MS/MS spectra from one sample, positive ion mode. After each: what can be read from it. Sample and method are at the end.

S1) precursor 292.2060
Vs (above 50% of base peak): 91.055 [C7H7+],105.070 [C8H9+],233.132 [C18H17+ (C3H9N lost)],292.206 [precursor]
S (15-50%): 117.070 [C9H9+],191.086 [C15H11+]
M (4-15%): 72.081 [C4H10N+],83.070,98.097 [C6H12N+],129.070 [C10H9+],155.086 [C12H11+],179.086 [C14H11+],205.101 [C16H13+ (C5H13N lost)],218.109 [C17H14+•],268.978
Result: C21H26N+; most likely C21H25N as [M+H]+. No structure assigned. Likely class: Dibenzocycloheptenes. Estimated probability 0.98. Eluted at 7.8 min.
Ranked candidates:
CCN(C)CCC=C1c2ccccc2CCc2ccccc21 as [M+H]+: 0.44
CC(C)NCCC=C1c2ccccc2CCc2ccccc21 as [M+H]+: 0.17
C[N+](C)(C)CCC=C1c2ccccc2CCc2ccccc21 as [M]+: 0.06
something else: 0.33

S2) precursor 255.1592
Vs (above 50% of base peak): 195.138 [C12H19O2+ (C2H4O2 lost)]
S (15-50%): 57.071 [C4H9+],109.102 [C8H13+],139.076 [C8H11O2+],149.133 [C11H17+],151.148 [C11H19+]
M (4-15%): 83.086 [C6H11+],95.086 [C7H11+],125.096 [C8H13O+],135.080 [C9H11O+],137.096 [C9H13O+],167.143 [C11H19O+ (C3H4O3 lost)],191.143 [C13H19O+ (CH2O2 + H2O lost)],193.159 [C13H21O+ (CH2O3 lost)],219.114,219.138 [C14H19O2+ (2 H2O lost)]
W (below 4%): 111.081,123.117,135.117,151.110,153.091,177.126
Result: C14H23O4+; most likely C14H22O4 as [M+H]+. No structure assigned. Estimated probability 0.91. Eluted at 7.9 min.

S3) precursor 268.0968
Vs (above 50% of base peak): 268.097 [precursor]
S (15-50%): 212.107 [C14H14NO+ (C2O2 lost)]
M (4-15%): 184.112 [C13H14N+ (C3O3 lost)]
W (below 4%): 67.022,240.102 [C15H14NO2+ (CO lost)]
Result: Composition C16H14NO3+; not identified further. Likely class: Coumarins and derivatives. Estimated probability 1.00. Eluted at 7.9 min.
Ranked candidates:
Coumarin 343, O=C(O)c1cc2cc3c4c(c2oc1=O)CCCN4CCC3 as [M+H-H2O]+: 0.30
Cc1cc(=O)oc2c1c(=O)n1c3c(cccc23)CCC1 as [M+H]+: 0.04
something else: 0.66

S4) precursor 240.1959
Vs (above 50% of base peak): 81.070 [C6H9+],95.086 [C7H11+]
S (15-50%): 67.055 [C5H7+],83.086 [C6H11+],107.086 [C8H11+],109.102 [C8H13+],121.101 [C9H13+],165.978,183.989,216.829
M (4-15%): 55.055 [C4H7+],57.034 [C3H5O+],57.071 [C4H9+],64.978,69.071 [C5H9+],70.083,79.055 [C6H7+],91.055 [C7H7+],93.071 [C7H9+],119.085 [C9H11+],135.117 [C10H15+],145.102 [C11H13+ (C3H13NO2 lost)],174.118,177.164 [C13H21+ (CH5NO2 lost)],187.148 [C14H19+ (2 H2O + NH3 lost)],205.158 [C14H21O+ (H2O + NH3 lost)],223.168,235.058,240.194 [precursor]
Result: Composition C14H26NO2+; not identified further. Estimated probability 0.99. Eluted at 7.9 min.

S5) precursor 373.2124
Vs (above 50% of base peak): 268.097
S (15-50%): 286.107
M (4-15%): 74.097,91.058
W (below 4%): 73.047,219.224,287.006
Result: Not annotated. Eluted at 8.0 min.

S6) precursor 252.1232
Vs (above 50% of base peak): 196.061 [C9H10NO4+ (C4H8 lost)],224.092 [C11H14NO4+ (C2H4 lost)],252.123 [precursor]
M (4-15%): 196.081,224.115,224.183
Result: C13H18NO4+; most likely C13H17NO4 as [M+H]+. No structure assigned. Estimated probability 0.93. Eluted at 8.1 min.
Ranked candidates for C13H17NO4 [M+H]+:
CCOC(=O)c1cc(C(=O)OCC)c(C)nc1C: 0.41
something else: 0.59

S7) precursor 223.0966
Vs (above 50% of base peak): 149.096 [C10H13O+ (C2H2O3 lost)],177.091 [C11H13O2+ (CH2O2 lost)]
S (15-50%): 121.101 [C9H13+],131.086 [C10H11+ (C2H4O4 lost)],149.023,159.081 [C11H11O+ (CH2O2 + H2O lost)],195.102 [C11H15O3+ (CO lost)],223.096 [precursor]
M (4-15%): 93.070 [C7H9+],105.070 [C8H9+],107.085 [C8H11+],121.065 [C8H9O+],123.081 [C8H11O+],133.101 [C10H13+ (C2H2O4 lost)],135.080 [C9H11O+ (C3H4O3 lost)],161.096,167.107 [C10H15O2+ (C2O2 lost)],176.981,187.076,199.997,205.087 [C12H13O3+ (H2O lost)],207.033,209.012
W (below 4%): 81.071 [C6H9+],109.065 [C7H9O+],149.060 [C9H9O2+ (C3H6O2 lost)],163.075 [C10H11O2+ (C2H4O2 lost)],177.055
Result: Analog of Cantharidin (CC12C(=O)OC(=O)C1(C)C1CCC2O1); mass difference +26.0157, +C2H2. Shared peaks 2, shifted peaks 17. That gives C12H14O4 ([M+H]+). The scaffold is a hypothesis. Eluted at 8.1 min.

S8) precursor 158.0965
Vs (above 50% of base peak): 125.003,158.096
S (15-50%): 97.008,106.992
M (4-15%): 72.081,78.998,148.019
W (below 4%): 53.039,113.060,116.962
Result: Unknown. Eluted at 8.2 min.

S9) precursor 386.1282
Vs (above 50% of base peak): 229.108 [C12H13N4O+],386.128 [precursor]
S (15-50%): 230.116 [C12H14N4O+•],231.124 [C12H15N4O+]
M (4-15%): 74.097,106.065 [C7H8N+],108.044 [C6H6NO+],156.012 [C6H6NO2S+],157.048,202.097 [C11H12N3O+],215.093 [C11H11N4O+],293.071 [C12H13N4O3S+ (C6H7N lost)],320.151
W (below 4%): 153.077,245.103,305.128,311.079
Result: Level 3: related to the [M+H]+ ion of Sulfapyrazole, Cc1cc(NS(=O)(=O)c2ccc(N)cc2)n(-c2ccccc2)n1, with +C2H3NO (+57.0215 Da). 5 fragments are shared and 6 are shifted. So [M+H]+ of C18H19N5O3S. The formula is firmer than the structure. Eluted at 8.6 min.

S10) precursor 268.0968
Vs (above 50% of base peak): 268.097 [precursor]
S (15-50%): 212.107 [C14H14NO+ (C2O2 lost)]
M (4-15%): 184.112 [C13H14N+ (C3O3 lost)]
W (below 4%): 67.022,156.081,240.102 [C15H14NO2+ (CO lost)]
Result: Composition C16H14NO3+; not identified further. Likely class: Coumarins and derivatives. Estimated probability 1.00. Eluted at 9.1 min.

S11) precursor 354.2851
Vs (above 50% of base peak): 103.076 [C5H11O2+]
S (15-50%): 59.050 [C3H7O+]
M (4-15%): 57.071 [C4H9+],87.045 [C4H7O2+],101.096 [C6H13O+]
W (below 4%): 89.060,119.070
Result: C17H40NO6+; most likely C17H36O6 as [M+NH4]+. No structure assigned. Likely class: Organooxygen compounds. Estimated probability 0.95. Eluted at 9.4 min.
Ranked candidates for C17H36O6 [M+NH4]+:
CCCCOCCOCCOCOCCOCCOCCCC: 0.42
something else: 0.58

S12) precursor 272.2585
Vs (above 50% of base peak): 254.248 [C16H32NO+ (H2O lost)]
S (15-50%): 100.076 [C5H10NO+],272.258 [precursor]
M (4-15%): 57.071 [C4H9+],86.061 [C4H8NO+]
W (below 4%): 118.086
Result: C16H34NO2+; most likely C16H33NO2 as [M+H]+. No structure assigned. Estimated probability 0.81. Eluted at 9.4 min.
Ranked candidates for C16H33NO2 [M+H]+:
CCCCCCCCCCCCN1CCOC(O)C1 (in silico): 0.11
something else: 0.89

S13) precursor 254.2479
Vs (above 50% of base peak): 254.248 [precursor]
S (15-50%): 100.076 [C5H10NO+]
M (4-15%): 57.070 [C4H9+],86.061 [C4H8NO+]
W (below 4%): 58.066 [C3H8N+],70.066 [C4H8N+],94.127,109.100,129.155,161.861,223.951,223.974
Result: Composition C16H32NO+; not identified further. Estimated probability 0.99. Eluted at 9.4 min.

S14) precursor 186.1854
Vs (above 50% of base peak): 186.185 [precursor]
S (15-50%): 116.107 [C6H14NO+ (C5H10 lost)]
M (4-15%): 57.070 [C4H9+],71.086 [C5H11+],130.050,130.123 [C7H16NO+ (C4H8 lost)],133.965
W (below 4%): 59.909,114.876,115.954,156.202,162.967
Result: C11H24NO+; most likely C11H23NO as [M+H]+. No structure assigned. Estimated probability 0.95. Eluted at 9.4 min.

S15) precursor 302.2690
Vs (above 50% of base peak): 302.270 [precursor]
S (15-50%): 73.029 [C3H5O2+],88.076 [C4H10NO+],230.248 [C14H32NO+ (C3H4O2 lost)],256.264 [C16H34NO+ (CH2O2 lost)]
M (4-15%): 57.071 [C4H9+],70.066 [C4H8N+],71.086 [C5H11+],102.092 [C5H12NO+]
W (below 4%): 56.953,62.939,74.097 [C4H12N+],85.102 [C6H13+],108.980,113.060 [C6H9O2+],168.967,172.960,212.237 [C14H30N+ (C3H6O3 lost)],284.260 [C17H34NO2+ (H2O lost)]
Result: C17H36NO3+; most likely C17H35NO3 as [M+H]+. No structure assigned. Estimated probability 0.76. Eluted at 9.5 min.

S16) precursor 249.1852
Vs (above 50% of base peak): 249.185 [precursor]
S (15-50%): 71.050 [C4H7O+],121.102 [C9H13+],179.143 [C12H19O+ (C4H6O lost)]
M (4-15%): 135.117 [C10H15+],149.097 [C10H13O+],163.111 [C11H15O+ (C5H10O lost)],203.070,223.974,226.043,231.175 [C16H23O+ (H2O lost)]
W (below 4%): 93.070 [C7H9+],94.920,105.070 [C8H9+],133.101 [C10H13+],147.079,150.103 [C10H14O+•],175.075,203.178
Result: Composition C16H25O2+; not identified further. Estimated probability 0.99. Eluted at 9.5 min.

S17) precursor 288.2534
Vs (above 50% of base peak): 88.076 [C4H10NO+],106.086 [C4H12NO2+]
S (15-50%): 70.066 [C4H8N+],90.977,227.200 [C14H27O2+ (C2H7NO lost)],288.253 [precursor]
M (4-15%): 57.071 [C4H9+],71.086 [C5H11+],91.036,157.176,270.242 [C16H32NO2+ (H2O lost)]
Result: [M+H]+ of Lauryl diethanolamide (C16H33NO3); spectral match. CCCCCCCCCCCC(=O)N(CCO)CCO The spectrum does not place double bonds or branches. Compound class: Lipids and lipid-like molecules / Fatty Acyls. Eluted at 9.6 min.

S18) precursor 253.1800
Vs (above 50% of base peak): 141.055 [C7H9O3+],197.117 [C11H17O3+ (C4H8 lost)]
S (15-50%): 57.071 [C4H9+],97.028 [C5H5O2+],179.107 [C11H15O2+ (C4H10O lost)]
M (4-15%): 69.070 [C5H9+],72.080,81.070 [C6H9+],95.050 [C6H7O+],95.085 [C7H11+],98.984,119.086 [C9H11+],123.044 [C7H7O2+],253.179 [precursor]
Result: C15H25O3+; most likely C15H24O3 as [M+H]+. No structure assigned. Estimated probability 0.93. Eluted at 9.6 min.
Ranked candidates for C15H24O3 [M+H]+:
5,7-ditert-butyl-8-oxabicyclo[3.2.1]octane-3,6-dione, CC(C)(C)C1C(=O)C2(C(C)(C)C)CC(=O)CC1O2: 0.09
CC(C)(C)CC(=O)C=CC=CC(=O)OC(C)(C)C (in silico): 0.04
something else: 0.87

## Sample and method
MS platform: Q Exactive HF
Preparation in this study: Venom samples analysed native or reduced with TCEP; top-down LC-MS/MS on Q Exactive HF.
Sample metadata: run type: pooled QC
Study: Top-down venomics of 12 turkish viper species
